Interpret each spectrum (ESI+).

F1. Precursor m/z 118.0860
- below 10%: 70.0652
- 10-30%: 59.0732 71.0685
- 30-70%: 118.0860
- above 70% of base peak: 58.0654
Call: The ion is C5H12NO2+. May be an in-source fragment. RT = 78 s.
Peak formulas, by exact mass: 118.0860 = precursor; 70.0652 = C4H8N+ (loss of CH4O2); 58.0654 = C3H8N+ (loss of C2H4O2)

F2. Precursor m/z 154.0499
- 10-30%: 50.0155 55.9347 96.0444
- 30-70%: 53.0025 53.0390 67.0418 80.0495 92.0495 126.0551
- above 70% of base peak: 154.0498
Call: Likely formula C7H7NO3 ([M+H]+, ion C7H8NO3+). Likely class: Pyridines and derivatives. RT = 136 s.
Peak formulas, by exact mass: 154.0498 = precursor; 126.0551 = C6H8NO2+ (loss of CO); 96.0444 = C5H6NO+ (loss of C2H2O2); 92.0495 = C6H6N+ (loss of CH2O3); 80.0495 = C5H6N+ (loss of C2H2O3); 53.0390 = C4H5+; 53.0025 = C3HO+; 50.0155 = C4H2+•

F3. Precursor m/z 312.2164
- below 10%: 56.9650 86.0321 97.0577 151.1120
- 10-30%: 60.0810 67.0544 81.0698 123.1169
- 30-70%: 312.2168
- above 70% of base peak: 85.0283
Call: The ion is C17H30NO4+. Likely class: Fatty Acyls. RT = 474 s.
Peak formulas, by exact mass: 312.2168 = precursor; 123.1169 = C9H15+; 85.0283 = C4H5O2+; 81.0698 = C6H9+; 67.0544 = C5H7+; 60.0810 = C3H10N+

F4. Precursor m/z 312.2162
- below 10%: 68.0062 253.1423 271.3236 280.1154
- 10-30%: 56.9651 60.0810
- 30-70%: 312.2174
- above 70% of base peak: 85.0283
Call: Level 3: CAR 10:2 | C17H29NO4 | [M+H]+. RT = 516 s.
Peak formulas, by exact mass: 312.2174 = precursor; 253.1423 = C14H21O4+ (loss of C3H9N); 85.0283 = C4H5O2+; 60.0810 = C3H10N+

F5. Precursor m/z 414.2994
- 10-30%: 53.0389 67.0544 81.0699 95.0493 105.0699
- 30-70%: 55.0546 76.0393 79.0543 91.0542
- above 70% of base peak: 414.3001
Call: [M+H-2H2O]+ of C26H43NO5: Glycoursodeoxycholic acid, CC(CCC(=O)NCC(=O)O)C1CCC2C3C(O)CC4CC(O)CCC4(C)C3CCC12C, or an isomer much like it. Likely class: Steroids and steroid derivatives. RT = 605 s.
Candidates, with the chance of each: Glycoursodeoxycholic acid, CC(CCC(=O)NCC(=O)O)C1CCC2C3C(O)CC4CC(O)CCC4(C)C3CCC12C as [M+H-2H2O]+ 0.28; glycodeoxycholic acid, CC(CCC(=O)NCC(=O)O)C1CCC2C3CCC4CC(O)CCC4(C)C3CC(O)C12C as [M+H-2H2O]+ 0.07; Glycohyodeoxycholic acid, CC(CCC(=O)NCC(=O)O)C1CCC2C3CC(O)C4CC(O)CCC4(C)C3CCC12C as [M+H-2H2O]+ 0.07; CC(CCC(=O)NCC(=O)O)C1CCC2C3CC=C4CC(O)CCC4(C)C3CCC12C as [M+H-H2O]+ 0.04; something else 0.54
Peak formulas, by exact mass: 414.3001 = precursor; 105.0699 = C8H9+; 95.0493 = C6H7O+; 91.0542 = C7H7+; 81.0699 = C6H9+; 79.0543 = C6H7+; 76.0393 = C2H6NO2+; 67.0544 = C5H7+; 55.0546 = C4H7+; 53.0389 = C4H5+

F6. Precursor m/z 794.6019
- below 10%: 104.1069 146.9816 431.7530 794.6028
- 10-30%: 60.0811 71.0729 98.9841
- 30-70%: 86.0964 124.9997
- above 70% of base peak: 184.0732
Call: Lipid PC O-38:5 (C46H84NO7P, [M+H]+); chains and positions are not fixed. RT = 838 s.
Peak formulas, by exact mass: 794.6028 = precursor; 184.0732 = C5H15NO4P+; 124.9997 = C2H6O4P+; 98.9841 = H4O4P+; 86.0964 = C5H12N+; 60.0811 = C3H10N+

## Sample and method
Sample origin: Homo sapiens
Acquired on: Q Exactive
Study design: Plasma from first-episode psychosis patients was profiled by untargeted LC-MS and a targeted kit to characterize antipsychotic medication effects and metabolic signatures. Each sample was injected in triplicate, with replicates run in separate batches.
Material: plasma
Clinical group: first episode psychosis
Study: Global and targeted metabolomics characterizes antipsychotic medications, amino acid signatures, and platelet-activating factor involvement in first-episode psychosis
